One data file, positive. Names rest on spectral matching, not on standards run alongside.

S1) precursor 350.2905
57.0703:205[C4H9+] 71.0858:230[C5H11+] 73.0287:999[C3H5O2+] 80.9481:23 85.1014:137[C6H13+] 89.0598:641 133.0860:112 151.0966:672[C6H15O4+] 161.0820:29 179.0909:126[C7H15O5+] 243.2316:20 305.2664:21
Interpretation: Likely formula C18H36O5 ([M+NH4]+, ion C18H40NO5+). Confidence 0.86. Elutes at 556 s.
Candidates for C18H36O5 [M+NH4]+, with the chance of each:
  CCCCCCCCCCCOCCOCCOCCOC=O (in silico) 0.19
  not listed 0.81

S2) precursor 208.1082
80.9480:178 82.9451:152 107.0605:143[C6H7N2+] 124.0871:210[C6H10N3+] 148.0870:322[C8H10N3+] 149.0603:193[C9H9O2+] 149.0718:198[C8H9N2O+] 149.1077:218[C9H13N2+] 150.0663:999[C7H8N3O+] 165.1138:406 166.0975:476[C8H12N3O+] 167.0806:143 190.0975:416[C10H12N3O+] 208.1070:445[C10H14N3O2+ precursor]
Interpretation: Likely formula C10H13N3O2 ([M+H]+, ion C10H14N3O2+). Confidence 0.73. Elutes at 169 s.

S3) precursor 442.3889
57.0676:22 57.0704:51[C4H9+] 71.0859:30[C5H11+] 73.0287:454[C3H5O2+] 80.9482:120 91.9272:24 177.8108:28 184.2068:31[C12H26N+] 184.8895:103 256.2277:145[C15H30NO2+] 263.8790:26 271.8169:27 370.3681:176[C23H48NO2+] 442.3898:999[C26H52NO4+ precursor]
Interpretation: Ion formula C26H52NO4+; adduct and structure open. Confidence 0.90. Elutes at 329 s.

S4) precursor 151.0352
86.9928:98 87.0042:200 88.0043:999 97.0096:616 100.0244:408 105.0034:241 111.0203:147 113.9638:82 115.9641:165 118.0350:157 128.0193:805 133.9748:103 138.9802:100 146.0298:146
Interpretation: No confident match or formula. Elutes at 625 s.

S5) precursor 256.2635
55.0547:5[C4H7+] 57.0704:49[C4H9+] 69.0701:7[C5H9+] 71.0859:24[C5H11+] 74.0603:29[C3H8NO+] 83.0857:7[C6H11+] 85.1014:6[C6H13+] 88.0759:109[C4H10NO+] 89.0599:26 102.0915:63[C5H12NO+] 116.1073:24[C6H14NO+] 133.0862:18 239.1488:13 256.2636:999[C16H34NO+ precursor]
Interpretation: Neutral formula C16H33NO ([M+H]+); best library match Palmitamide, SMILES CCCCCCCCCCCCCCCC(N)=O. In shorthand, FA 16:0 amide. The spectrum does not place double bonds or branches. (Lipids and lipid-like molecules > Fatty Acyls). Elutes at 155 s.

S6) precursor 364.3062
57.0704:214[C4H9+] 71.0859:189[C5H11+] 73.0287:999[C3H5O2+] 85.1010:142[C6H13+] 89.0598:413 133.0860:80 133.1132:34 151.0963:475[C6H15O4+] 179.0915:76[C7H15O5+] 319.2862:41
Interpretation: Ion formula C19H42NO5+; adduct and structure open. Confidence 0.99. Elutes at 338 s.

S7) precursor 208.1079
107.0603:94[C6H7N2+] 115.9641:119 117.9594:102 124.0872:176[C6H10N3+] 148.0868:175[C8H10N3+] 149.0598:126[C9H9O2+] 149.0711:147[C8H9N2O+] 149.1074:113[C9H13N2+] 150.0663:999[C7H8N3O+] 165.1136:317 166.0974:313[C8H12N3O+] 167.0815:88[C8H11N2O2+] 190.0973:293[C10H12N3O+] 208.1072:321[C10H14N3O2+ precursor]
Interpretation: Ion formula C10H14N3O2+; adduct and structure open. Confidence 0.99. Elutes at 350 s.

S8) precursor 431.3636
105.0338:78[C7H5O+] 147.0917:91[C9H11N2+] 148.0758:999[C9H10NO+] 165.1021:323[C9H13N2O+] 305.2643:22 309.3256:190 329.1995:22 421.3900:25 431.3659:39[C27H47N2O2+ precursor]
Interpretation: Likely formula C27H46N2O2 ([M+H]+, ion C27H47N2O2+). Class: Benzene and substituted derivatives. Confidence 1.00. Elutes at 582 s.

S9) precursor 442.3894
57.0705:114[C4H9+] 62.0689:27 64.9779:49 73.0288:398[C3H5O2+] 80.9482:202 184.2068:47[C12H26N+] 256.2280:202[C15H30NO2+] 317.8904:32 370.3289:29 370.3689:240[C23H48NO2+] 442.3903:999[C26H52NO4+ precursor]
Interpretation: Ion formula C26H52NO4+; adduct and structure open. Confidence 0.90. Elutes at 150 s.

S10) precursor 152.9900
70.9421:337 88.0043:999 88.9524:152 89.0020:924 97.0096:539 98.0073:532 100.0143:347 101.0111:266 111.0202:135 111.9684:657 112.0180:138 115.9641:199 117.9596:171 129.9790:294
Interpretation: No annotation. Elutes at 623 s.

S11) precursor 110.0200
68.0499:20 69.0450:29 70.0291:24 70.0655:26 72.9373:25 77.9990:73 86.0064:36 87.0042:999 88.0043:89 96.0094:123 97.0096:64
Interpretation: Not annotated. Elutes at 344 s.

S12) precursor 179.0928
68.0499:37 73.0287:128 95.0605:242[C5H7N2+] 110.0715:23 120.0557:37 137.0823:999[C6H9N4+] 138.0857:30 147.0443:32 155.9748:33 161.0821:25 179.0929:165[C8H11N4O+ precursor]
Interpretation: Ion formula C8H11N4O+; adduct and structure open. Confidence 1.00. Elutes at 720 s.

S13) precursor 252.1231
80.9479:48 87.0444:50[C4H7O2+] 196.0606:792[C9H10NO4+] 197.0638:37 210.0755:27 224.0924:846[C11H14NO4+] 252.1233:999[C13H18NO4+ precursor]
Interpretation: Likely formula C13H17NO4 ([M+H]+, ion C13H18NO4+). Confidence 0.92. Elutes at 115 s.
Candidates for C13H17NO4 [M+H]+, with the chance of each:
  CCOC(=O)c1cc(C(=O)OCC)c(C)nc1C 0.56
  not listed 0.44

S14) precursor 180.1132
59.0608:138[C2H7N2+] 97.0761:188[C5H9N2+] 111.9683:120 116.9719:165 121.0761:191[C7H9N2+] 137.1073:107[C8H13N2+] 138.1024:459[C7H12N3+] 139.0267:118 139.0862:149[C7H11N2O+] 139.0974:125 139.1227:90 162.1025:115[C9H12N3+] 163.0862:116[C9H11N2O+] 180.1128:999[C9H14N3O+ precursor]
Interpretation: Ion formula C9H14N3O+; adduct and structure open. Confidence 0.99. Elutes at 589 s.

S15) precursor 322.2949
57.0617:41 57.0704:127[C4H9+] 67.9702:48 71.0859:218[C5H11+] 80.9481:555 85.1014:218[C6H13+] 89.0598:999 107.0703:55[C4H11O3+] 133.0860:249 151.0966:904[C6H15O4+] 276.8511:77
Interpretation: Likely formula C17H36O4 ([M+NH4]+, ion C17H40NO4+). Class: Organooxygen compounds. Confidence 0.93. Elutes at 321 s.
Candidates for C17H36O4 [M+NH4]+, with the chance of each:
  2-[2-(2-undecoxyethoxy)ethoxy]ethanol, CCCCCCCCCCCOCCOCCOCCO 0.30
  2-[2-(2-undecan-2-yloxyethoxy)ethoxy]ethanol, CCCCCCCCCC(C)OCCOCCOCCO 0.20
  2-[2-(2-undecan-3-yloxyethoxy)ethoxy]ethanol, CCCCCCCCC(CC)OCCOCCOCCO 0.06
  not listed 0.44

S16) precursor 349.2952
57.0705:258[C4H9+] 71.0861:236[C5H11+] 80.9482:242 85.1013:126[C6H13+] 89.0599:999 107.0704:55[C4H11O3+] 133.0862:429 151.0963:66[C6H15O4+] 177.1121:72 179.1438:85[C12H19O+] 195.1228:439[C8H19O5+] 209.1182:55 288.0082:54 327.0115:57
Interpretation: Ion formula C19H41O5+; adduct and structure open. Class: Organooxygen compounds. Confidence 1.00. Elutes at 142 s.

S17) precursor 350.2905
57.0704:224[C4H9+] 71.0859:210[C5H11+] 73.0287:999[C3H5O2+] 85.1013:189[C6H13+] 89.0598:522 133.0862:115 151.0967:632[C6H15O4+] 161.0814:27 179.0917:147[C7H15O5+] 305.2687:43[C17H37O4+]
Interpretation: Likely formula C18H36O5 ([M+NH4]+, ion C18H40NO5+). Class: Carboxylic acids and derivatives. Confidence 0.86. Elutes at 332 s.
Candidates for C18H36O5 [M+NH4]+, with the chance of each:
  CCCCCCCCCCCOCCOCCOCCOC=O (in silico) 0.19
  not listed 0.81

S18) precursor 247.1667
124.0871:999[C6H10N3+] 148.0868:23
Interpretation: Ion formula C12H19N6+; adduct and structure open. Confidence 0.97. Elutes at 482 s.

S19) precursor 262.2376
56.0499:38[C3H6N+] 57.0704:48[C4H9+] 58.0657:74[C3H8N+] 83.9123:35 85.8987:38 90.9769:100 122.0807:37[C4H12NO3+] 151.8319:42 214.2162:300[C13H28NO+] 230.2486:45 262.2376:999[C14H32NO3+ precursor]
Interpretation: Ion formula C14H32NO3+; adduct and structure open. Class: Organonitrogen compounds. Confidence 0.94. Elutes at 96 s.
Candidates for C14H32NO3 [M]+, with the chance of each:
  CCCCCCCCCC[N+](O)(CCO)CCO (in silico) 0.15
  not listed 0.85

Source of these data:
Acquired on: Q Exactive
Run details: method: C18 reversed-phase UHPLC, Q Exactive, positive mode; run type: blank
Dataset: EMP 500 Metabolomics
